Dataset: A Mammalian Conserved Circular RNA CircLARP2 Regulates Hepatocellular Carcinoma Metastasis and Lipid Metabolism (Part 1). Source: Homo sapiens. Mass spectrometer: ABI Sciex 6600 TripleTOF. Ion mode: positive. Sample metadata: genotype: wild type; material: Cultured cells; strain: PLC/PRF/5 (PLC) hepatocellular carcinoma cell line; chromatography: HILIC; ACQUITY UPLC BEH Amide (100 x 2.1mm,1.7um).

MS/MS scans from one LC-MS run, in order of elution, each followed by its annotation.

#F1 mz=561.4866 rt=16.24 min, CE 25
> m/z: 81.0702 | i: 161 | label: C6H9+
> m/z: 83.0859 | i: 137 | label: C6H11+
> m/z: 95.0857 | i: 191 | label: C7H11+
> m/z: 97.1014 | i: 121 | label: C7H13+
> m/z: 109.1012 | i: 99 | label: C8H13+
> m/z: 121.1011 | i: 144 | label: C9H13+
> m/z: 135.1166 | i: 141 | label: C10H15+
> m/z: 237.2208 | i: 82 | label: C16H29O+
> m/z: 251.2362 | i: 84 | label: C17H31O+
> m/z: 561.4862 | i: 1000 | label: C36H65O4+ precursor
Interpretation: The ion is C36H65O4+. Likely class: Glycerolipids.

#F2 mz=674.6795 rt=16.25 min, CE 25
> m/z: 264.2679 | i: 254 | label: C18H34N+
> m/z: 278.2836 | i: 400 | label: C19H36N+
> m/z: 280.2991 | i: 131 | label: C19H38N+
> m/z: 292.2991 | i: 1000 | label: C20H38N+
> m/z: 306.3146 | i: 686
> m/z: 310.3097 | i: 150 | label: C20H40NO+
> m/z: 320.3300 | i: 73
> m/z: 324.3252 | i: 113 | label: C21H42NO+
> m/z: 656.6722 | i: 97 | label: C45H86NO+
> m/z: 674.6818 | i: 296 | label: C45H88NO2+ precursor
Interpretation: Likely formula C45H89NO3 ([M+H-H2O]+, ion C45H88NO2+). Likely class: Sphingolipids.

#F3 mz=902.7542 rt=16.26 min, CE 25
> m/z: 86.0968 | i: 33
> m/z: 184.0728 | i: 1000 | label: C5H15NO4P+
> m/z: 902.7626 | i: 75 | label: C52H105NO8P+ precursor
Interpretation: Lipid: PC 44:0 (C52H104NO8P, [M+H]+).

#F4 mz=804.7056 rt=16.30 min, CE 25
> m/z: 95.0857 | i: 162 | label: C7H11+
> m/z: 109.1011 | i: 141 | label: C8H13+
> m/z: 184.0728 | i: 1000
> m/z: 505.4254 | i: 281 | label: C32H57O4+
> m/z: 507.4403 | i: 281 | label: C32H59O4+
> m/z: 519.4388 | i: 348
> m/z: 533.4548 | i: 678
> m/z: 547.4701 | i: 328
> m/z: 559.4702 | i: 141
> m/z: 561.4861 | i: 240
Interpretation: triacylglycerol; TG 47:3; C50H90O6; [M+NH4]+.

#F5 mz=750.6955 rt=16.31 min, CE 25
> m/z: 81.0702 | i: 85 | label: C6H9+
> m/z: 88.1124 | i: 263
> m/z: 95.0857 | i: 123 | label: C7H11+
> m/z: 97.1014 | i: 90 | label: C7H13+
> m/z: 184.0727 | i: 115 | label: C9H12O4+•
> m/z: 339.2888 | i: 1000 | label: C21H39O3+
> m/z: 377.3770 | i: 104 | label: C26H49O+
> m/z: 451.4137 | i: 847 | label: C29H55O3+
> m/z: 522.5235 | i: 179 | label: C34H68NO2+
> m/z: 715.6582 | i: 938 | label: C47H87O4+
Interpretation: The ion is C47H92NO5+. Likely class: Glycerolipids.

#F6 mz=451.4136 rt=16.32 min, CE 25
> m/z: 81.0702 | i: 76 | label: C6H9+
> m/z: 83.0859 | i: 102 | label: C6H11+
> m/z: 85.1015 | i: 38 | label: C6H13+
> m/z: 95.0858 | i: 95 | label: C7H11+
> m/z: 97.1014 | i: 105 | label: C7H13+
> m/z: 109.1012 | i: 66 | label: C8H13+
> m/z: 111.1169 | i: 51 | label: C8H15+
> m/z: 123.1166 | i: 38 | label: C9H15+
> m/z: 377.3768 | i: 64 | label: C26H49O+
> m/z: 451.4136 | i: 1000 | label: C29H55O3+ precursor
Interpretation: The ion is C29H55O3+. Likely class: Glycerolipids.

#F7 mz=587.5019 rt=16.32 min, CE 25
> m/z: 81.0703 | i: 196 | label: C6H9+
> m/z: 83.0859 | i: 85 | label: C6H11+
> m/z: 95.0858 | i: 199 | label: C7H11+
> m/z: 97.1014 | i: 71 | label: C7H13+
> m/z: 109.1013 | i: 105 | label: C8H13+
> m/z: 121.1011 | i: 105 | label: C9H13+
> m/z: 123.1167 | i: 75 | label: C9H15+
> m/z: 135.1166 | i: 91 | label: C10H15+
> m/z: 251.2365 | i: 83 | label: C17H31O+
> m/z: 587.5019 | i: 1000 | label: C38H67O4+ precursor
Interpretation: The ion is C38H67O4+. Likely class: Glycerolipids.

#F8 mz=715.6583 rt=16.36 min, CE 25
> m/z: 81.0703 | i: 114 | label: C6H9+
> m/z: 83.0859 | i: 129 | label: C6H11+
> m/z: 95.0858 | i: 164 | label: C7H11+
> m/z: 97.1014 | i: 137 | label: C7H13+
> m/z: 109.1012 | i: 112 | label: C8H13+
> m/z: 121.1012 | i: 70 | label: C9H13+
> m/z: 197.0804 | i: 267 | label: C10H13O4+
> m/z: 198.0839 | i: 73
> m/z: 377.3770 | i: 93 | label: C26H49O+
> m/z: 715.6616 | i: 1000 | label: C47H87O4+ precursor
Interpretation: Likely formula C47H88O5 ([M+H-H2O]+, ion C47H87O4+). Likely class: Glycerolipids.
